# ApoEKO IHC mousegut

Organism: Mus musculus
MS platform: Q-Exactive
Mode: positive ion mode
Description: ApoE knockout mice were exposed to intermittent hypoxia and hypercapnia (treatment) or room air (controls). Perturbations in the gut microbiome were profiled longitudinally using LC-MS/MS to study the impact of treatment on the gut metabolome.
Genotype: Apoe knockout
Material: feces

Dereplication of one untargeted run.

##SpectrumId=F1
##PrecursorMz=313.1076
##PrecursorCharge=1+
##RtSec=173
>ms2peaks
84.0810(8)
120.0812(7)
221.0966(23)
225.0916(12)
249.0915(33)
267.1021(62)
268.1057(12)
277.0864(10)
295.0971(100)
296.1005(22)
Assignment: Ion C18H17O5+, likely [M+H]+ of C18H16O5; structure open. (p = 0.95).
Fragment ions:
  221.0966 C16H13O+
  225.0916 C15H13O2+
  249.0915 C17H13O2+
  267.1021 C17H15O3+
  277.0864 C18H13O3+
  295.0971 C18H15O4+

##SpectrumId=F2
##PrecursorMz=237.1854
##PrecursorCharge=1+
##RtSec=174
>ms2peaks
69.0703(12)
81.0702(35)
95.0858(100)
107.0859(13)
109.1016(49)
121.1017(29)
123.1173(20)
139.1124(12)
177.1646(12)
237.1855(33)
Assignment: Ion formula C15H25O2+; adduct and structure open. (p = 1.00).
Fragment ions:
  69.0703 C5H9+
  81.0702 C6H9+
  95.0858 C7H11+
  107.0859 C8H11+
  109.1016 C8H13+
  121.1017 C9H13+
  123.1173 C9H15+
  139.1124 C9H15O+
  177.1646 C13H21+
  237.1855 C15H25O2+ precursor

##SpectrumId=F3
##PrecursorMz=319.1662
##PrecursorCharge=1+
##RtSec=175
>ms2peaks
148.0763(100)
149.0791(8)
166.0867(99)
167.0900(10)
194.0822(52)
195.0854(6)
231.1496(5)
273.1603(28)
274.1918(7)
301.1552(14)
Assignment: Ion C17H23N2O4+, likely [M+H]+ of C17H22N2O4; structure open. (p = 0.95).
Fragment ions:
  148.0763 C9H10NO+
  166.0867 C9H12NO2+
  194.0822 C10H12NO3+
  231.1496 C14H19N2O+
  273.1603 C16H21N2O2+
  301.1552 C17H21N2O3+

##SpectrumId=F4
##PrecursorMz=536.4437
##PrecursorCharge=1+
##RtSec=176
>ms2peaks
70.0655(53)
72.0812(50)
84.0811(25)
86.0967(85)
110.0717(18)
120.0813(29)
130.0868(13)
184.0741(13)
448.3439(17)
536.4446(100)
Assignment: Ion formula C31H58N3O4+; adduct and structure open. (p = 0.92).
Fragment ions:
  70.0655 C4H8N+
  72.0812 C4H10N+
  84.0811 C5H10N+
  86.0967 C5H12N+
  110.0717 C5H8N3+
  120.0813 C8H10N+
  130.0868 C6H12NO2+
  184.0741 C9H12O4+•
  448.3439 C27H46NO4+
  536.4446 C31H58N3O4+ precursor

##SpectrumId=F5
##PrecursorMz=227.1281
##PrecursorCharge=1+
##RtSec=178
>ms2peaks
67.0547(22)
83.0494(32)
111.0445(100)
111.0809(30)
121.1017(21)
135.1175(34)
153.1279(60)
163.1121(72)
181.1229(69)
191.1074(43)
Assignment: Ion formula C12H19O4+; adduct and structure open. May be an in-source fragment. (p = 1.00).
Fragment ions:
  67.0547 C5H7+
  83.0494 C5H7O+
  111.0445 C6H7O2+
  111.0809 C7H11O+
  121.1017 C9H13+
  135.1175 C10H15+
  153.1279 C10H17O+
  163.1121 C11H15O+
  181.1229 C11H17O2+
  191.1074 C12H15O2+

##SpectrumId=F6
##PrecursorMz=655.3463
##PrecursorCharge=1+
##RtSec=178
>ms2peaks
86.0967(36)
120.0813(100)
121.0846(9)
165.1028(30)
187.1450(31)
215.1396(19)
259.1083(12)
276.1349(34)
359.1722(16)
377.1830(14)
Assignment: Ion C33H47N6O8+, likely [M+H]+ of C33H46N6O8; structure open. Class: Carboxylic acids and derivatives. (p = 0.94).
Fragment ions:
  86.0967 C5H12N+
  120.0813 C8H10N+
  165.1028 C9H13N2O+
  187.1450 C9H19N2O2+
  215.1396 C10H19N2O3+
  259.1083 C14H15N2O3+
  276.1349 C14H18N3O3+
  377.1830 C18H25N4O5+

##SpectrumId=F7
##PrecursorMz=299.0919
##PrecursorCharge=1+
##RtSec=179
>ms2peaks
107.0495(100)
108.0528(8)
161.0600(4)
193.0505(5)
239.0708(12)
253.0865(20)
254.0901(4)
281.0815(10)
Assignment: Ion formula C17H15O5+; adduct and structure open. (p = 1.00).
Fragment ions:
  107.0495 C7H7O+
  161.0600 C10H9O2+
  193.0505 C10H9O4+
  239.0708 C15H11O3+
  253.0865 C16H13O3+
  281.0815 C17H13O4+

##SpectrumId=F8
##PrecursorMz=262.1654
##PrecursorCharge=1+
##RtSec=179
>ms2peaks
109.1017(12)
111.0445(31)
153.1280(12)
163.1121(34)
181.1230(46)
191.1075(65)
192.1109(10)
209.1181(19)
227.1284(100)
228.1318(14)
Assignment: Ion C12H24NO5+, likely [M+NH4]+ of C12H20O5; structure open. (p = 0.99).
Possible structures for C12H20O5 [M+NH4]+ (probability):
  4-Oxododecanedioic acid, O=C(O)CCCCCCCC(=O)CCC(=O)O 30%
  6-Oxododecanedioic acid, O=C(O)CCCCCC(=O)CCCCC(=O)O 4%
  not listed 66%
Fragment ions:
  109.1017 C8H13+
  111.0445 C6H7O2+
  153.1280 C10H17O+
  163.1121 C11H15O+
  181.1230 C11H17O2+
  191.1075 C12H15O2+
  209.1181 C12H17O3+
  227.1284 C12H19O4+

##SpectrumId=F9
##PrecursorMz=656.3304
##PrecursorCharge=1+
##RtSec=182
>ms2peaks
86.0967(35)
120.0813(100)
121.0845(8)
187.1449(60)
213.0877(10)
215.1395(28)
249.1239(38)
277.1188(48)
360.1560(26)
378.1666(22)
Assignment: Ion C33H46N5O9+, likely [M+H]+ of C33H45N5O9; structure open. Class: Carboxylic acids and derivatives. (p = 1.00).
Possible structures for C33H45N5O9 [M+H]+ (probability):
  CCC(C)C(NC(=O)C(NC(=O)C(CCC(=O)O)NC(=O)C(N)Cc1ccccc1)C(C)O)C(=O)NC(Cc1ccccc1)C(=O)O (in silico) 7%
  CC(C)CC(NC(=O)C(NC(=O)C(CCC(=O)O)NC(=O)C(N)Cc1ccccc1)C(C)O)C(=O)NC(Cc1ccccc1)C(=O)O (in silico) 6%
  not listed 87%
Fragment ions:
  86.0967 C5H12N+
  120.0813 C8H10N+
  187.1449 C9H19N2O2+
  213.0877 C9H13N2O4+
  215.1395 C10H19N2O3+
  249.1239 C13H17N2O3+
  277.1188 C14H17N2O4+
  360.1560 C18H22N3O5+
  378.1666 C18H24N3O6+

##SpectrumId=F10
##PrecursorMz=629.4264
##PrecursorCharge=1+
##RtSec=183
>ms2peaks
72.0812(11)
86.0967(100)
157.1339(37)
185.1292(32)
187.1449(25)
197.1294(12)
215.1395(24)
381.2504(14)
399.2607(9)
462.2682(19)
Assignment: Ion C30H57N6O8+, likely [M+H]+ of C30H56N6O8; structure open. (p = 0.96).
Fragment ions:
  72.0812 C4H10N+
  86.0967 C5H12N+
  157.1339 C8H17N2O+
  185.1292 C9H17N2O2+
  187.1449 C9H19N2O2+
  197.1294 C10H17N2O2+
  215.1395 C10H19N2O3+
  399.2607 C19H35N4O5+

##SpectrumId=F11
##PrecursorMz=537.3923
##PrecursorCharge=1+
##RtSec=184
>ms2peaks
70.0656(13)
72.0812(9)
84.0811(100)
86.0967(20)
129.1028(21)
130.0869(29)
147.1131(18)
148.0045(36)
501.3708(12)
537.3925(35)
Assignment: Ion C30H53N2O6+, likely [M+H]+ of C30H52N2O6; structure open. Class: Steroids and steroid derivatives. (p = 0.96).
Possible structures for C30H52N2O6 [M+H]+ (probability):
  Lys-bMCA, CC(CCC(=O)NC(CCCCN)C(=O)O)C1CCC2C3C(O)C(O)C4CC(O)CCC4(C)C3CCC12C (in silico) 7%
  Lys-CA, CC(CCC(=O)NC(CCCCN)C(=O)O)C1CCC2C3C(O)CC4CC(O)CCC4(C)C3CC(O)C12C 5%
  not listed 88%
Fragment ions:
  70.0656 C4H8N+
  72.0812 C4H10N+
  84.0811 C5H10N+
  86.0967 C5H12N+
  129.1028 C6H13N2O+
  130.0869 C6H12NO2+
  147.1131 C6H15N2O2+
  501.3708 C30H49N2O4+
  537.3925 C30H53N2O6+ precursor

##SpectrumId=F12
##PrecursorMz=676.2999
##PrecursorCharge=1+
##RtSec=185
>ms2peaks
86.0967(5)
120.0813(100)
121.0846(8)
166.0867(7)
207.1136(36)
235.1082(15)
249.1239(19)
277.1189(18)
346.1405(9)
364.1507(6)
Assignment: Ion C35H42N5O9+, likely [M+H]+ of C35H41N5O9; structure open. Class: Carboxylic acids and derivatives. (p = 0.99).
Possible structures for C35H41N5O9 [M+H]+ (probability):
  NC(Cc1ccccc1)C(=O)NC(CCC(=O)O)C(=O)NC(CO)C(=O)NC(Cc1ccccc1)C(=O)NC(Cc1ccccc1)C(=O)O (in silico) 19%
  NC(CO)C(=O)NC(Cc1ccccc1)C(=O)NC(CCC(=O)O)C(=O)NC(Cc1ccccc1)C(=O)NC(Cc1ccccc1)C(=O)O (in silico) 3%
  not listed 78%
Fragment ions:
  86.0967 C5H12N+
  120.0813 C8H10N+
  166.0867 C9H12NO2+
  207.1136 C11H15N2O2+
  235.1082 C12H15N2O3+
  249.1239 C13H17N2O3+
  277.1189 C14H17N2O4+
  346.1405 C17H20N3O5+
  364.1507 C17H22N3O6+
